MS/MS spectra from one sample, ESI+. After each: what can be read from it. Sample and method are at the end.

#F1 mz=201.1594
[86.0965, 100] [C5H12N+]
[145.1331, 71] [C7H17N2O+ (loss of C3H4O)]
[128.1068, 50] [C7H14NO+ (loss of C3H7NO)]
[155.9748, 25]
[173.1285, 24] [C8H17N2O2+ (loss of C2H4)]
[177.9567, 23]
[159.1492, 23] [C8H19N2O+ (loss of C2H2O)]
[72.0808, 22] [C4H10N+]
[142.1225, 12] [C8H16NO+ (loss of C2H5NO)]
[114.0912, 12] [C6H12NO+ (loss of C4H9NO)]
ID: C10H21N2O2+; most likely C10H20N2O2 as [M+H]+. No structure assigned. Estimated probability 0.96. Observed at 1.2 min.
Possible structures for C10H20N2O2 [M+H]+ (probability): CCC(=O)NCCCCCNC(C)=O (in silico): 11%; other: 89%

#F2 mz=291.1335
[291.1330, 100] [precursor]
[86.0601, 52] [C4H8NO+]
[132.0655, 43] [C5H10NO3+]
[84.0808, 29] [C5H10N+]
[86.0965, 19] [C5H12N+]
[114.0548, 18] [C5H8NO2+]
[85.0284, 15] [C4H5O2+]
[102.0548, 10] [C4H8NO2+]
[70.0655, 10] [C4H8N+]
[204.0654, 9] [C11H10NO3+ (loss of C4H9NO)]
ID: Ion formula C15H19N2O4+; adduct and structure open. Estimated probability 0.98. Observed at 0.6 min.
Possible structures (probability): 2-(butanoylamino)-3-(5-hydroxy-1H-indol-3-yl)propanoic acid, CCCC(=O)NC(Cc1c[nH]c2ccc(O)cc12)C(=O)O as [M+H]+: 7%; C[N+](C)(C)CC(O)CC(=O)N1C(=O)c2ccccc2C1=O as [M]+ (in silico): 6%; other: 87%

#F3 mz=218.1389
[172.1331, 100] [C9H18NO2+ (loss of CH2O2)]
[154.1228, 89] [C9H16NO+ (loss of CH2O2 + H2O)]
[120.0809, 49] [C8H10N+ (loss of C2H10O4)]
[86.0964, 43] [C5H12N+]
[72.0810, 29] [C4H10N+]
[70.0654, 12] [C4H8N+]
[154.0856, 10] [C8H12NO2+ (loss of C2H8O2)]
[56.0499, 9] [C3H6N+]
[178.0498, 9]
[113.9639, 9]
ID: Ion formula C10H20NO4+; adduct and structure open. Estimated probability 1.00. Observed at 1.1 min.

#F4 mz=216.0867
[70.0654, 100] [C4H8N+]
[121.0648, 88] [C8H9O+ (loss of CH5NO4)]
[72.0811, 47] [C4H10N+]
[198.0760, 41] [C9H12NO4+ (loss of H2O)]
[86.0964, 25] [C5H12N+]
[84.0445, 18] [C4H6NO+]
[96.0443, 18] [C5H6NO+]
[142.0497, 18] [C6H8NO3+ (loss of C3H6O2)]
[114.0546, 12] [C5H8NO2+]
[170.0816, 10] [C8H12NO3+ (loss of CH2O2)]
ID: C9H14NO5+; most likely C9H13NO5 as [M+H]+. No structure assigned. Estimated probability 0.96. Observed at 0.8 min.
Possible structures for C9H13NO5 [M+H]+ (probability): Succinyl-L-proline, O=C(O)CCC(=O)N1CCCC1C(=O)O: 23%; 1-(2-carboxypropanoyl)pyrrolidine-2-carboxylic acid, CC(C(=O)O)C(=O)N1CCCC1C(=O)O (in silico): 7%; other: 70%

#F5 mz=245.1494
[86.0965, 100] [C5H12N+]
[132.1017, 49] [C6H14NO2+]
[72.0811, 43] [C4H10N+]
[201.1232, 43] [C9H17N2O3+ (loss of C2H4O)]
[84.0808, 31] [C5H10N+]
[116.0705, 28] [C5H10NO2+]
[88.0393, 27] [C3H6NO2+]
[147.1126, 27] [C6H15N2O2+ (loss of C5H6O2)]
[212.0915, 26]
[166.0865, 24] [C9H12NO2+ (loss of C2H9NO2)]
ID: C11H21N2O4+; most likely C11H20N2O4 as [M+H]+. No structure assigned. Estimated probability 0.91. Observed at 0.6 min.

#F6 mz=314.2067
[314.2069, 100] [precursor]
[110.0714, 78] [C5H8N3+]
[70.0653, 53] [C4H8N+]
[86.0963, 39] [C5H12N+]
[84.0810, 35] [C5H10N+]
[130.0647, 35] [C9H8N+]
[268.2018, 33] [C14H26N3O2+ (loss of CH2O2)]
[156.0766, 30] [C6H10N3O2+]
[72.0810, 24] [C4H10N+]
[298.1559, 12]
ID: Ion formula C15H28N3O4+; adduct and structure open. Estimated probability 1.00. Observed at 0.7 min.

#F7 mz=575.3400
[72.0810, 100] [C4H10N+]
[201.1233, 89] [C9H17N2O3+]
[229.1186, 88] [C10H17N2O4+]
[129.1021, 83] [C6H13N2O+]
[234.1450, 78] [C9H20N3O4+]
[84.0808, 75] [C5H10N+]
[86.0965, 73] [C5H12N+]
[575.3387, 56] [precursor]
[147.1124, 54] [C6H15N2O2+]
[244.1652, 52] [C11H22N3O3+]
ID: C25H47N6O9+; most likely C25H46N6O9 as [M+H]+. No structure assigned. Estimated probability 0.99. Observed at 0.6 min.
Possible structures for C25H46N6O9 [M+H]+ (probability): CCC(C)C(NC(=O)C(CCC(=O)O)NC(=O)C(N)C(C)C)C(=O)NC(CO)C(=O)NC(CCCCN)C(=O)O (in silico): 13%; other: 87%

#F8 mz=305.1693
[100.0756, 100] [C5H10NO+]
[146.0810, 68] [C6H12NO3+]
[86.0964, 32] [C5H12N+]
[259.1645, 27] [C12H23N2O4+ (loss of CH2O2)]
[245.1287, 20]
[132.1019, 19] [C6H14NO2+]
[84.0807, 18] [C5H10N+]
[85.0283, 12] [C4H5O2+]
[72.0809, 11] [C4H10N+]
[144.0806, 11] [C10H10N+]
ID: C13H25N2O6+; most likely C13H24N2O6 as [M+H]+. No structure assigned. Estimated probability 0.96. Observed at 0.8 min.
Possible structures for C13H24N2O6 [M+H]+ (probability): CCC(C)C(NC(=O)C(NC(C)C(=O)O)C(C)O)C(=O)O (in silico): 5%; CCC(C)C(NC(=O)C(C)NC(C(=O)O)C(C)O)C(=O)O (in silico): 5%; other: 90%

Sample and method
Species: Homo sapiens
Mass spectrometer: Q Exactive
Preparation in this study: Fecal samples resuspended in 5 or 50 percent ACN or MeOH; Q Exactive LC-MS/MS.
Extract: 50% acetonitrile
Material: feces
Title: Fecal characterization test dataset
MassIVE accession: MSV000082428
